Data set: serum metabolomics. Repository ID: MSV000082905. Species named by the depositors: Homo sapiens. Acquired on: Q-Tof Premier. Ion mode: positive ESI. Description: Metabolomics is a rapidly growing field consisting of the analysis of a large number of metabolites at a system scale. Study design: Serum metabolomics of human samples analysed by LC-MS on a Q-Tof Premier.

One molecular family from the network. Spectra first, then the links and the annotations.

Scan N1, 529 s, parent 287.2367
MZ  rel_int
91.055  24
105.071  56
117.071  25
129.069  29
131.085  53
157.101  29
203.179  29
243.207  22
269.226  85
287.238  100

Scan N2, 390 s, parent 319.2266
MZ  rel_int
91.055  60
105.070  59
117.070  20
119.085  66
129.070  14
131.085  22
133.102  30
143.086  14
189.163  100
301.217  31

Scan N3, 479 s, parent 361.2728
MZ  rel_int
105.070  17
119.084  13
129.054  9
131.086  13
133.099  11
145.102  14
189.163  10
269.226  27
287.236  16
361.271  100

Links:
N1 to N3: +74.036, +C3H6O2
N1 to N2: +31.990, +O2

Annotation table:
N3: Tentative: *OCC1CO1 with * = one 20:4 acyl chain (C23H36O3, [M+H]+).
N1: Composition C20H31O+; not identified further.
N2: Composition C20H31O3+; not identified further.
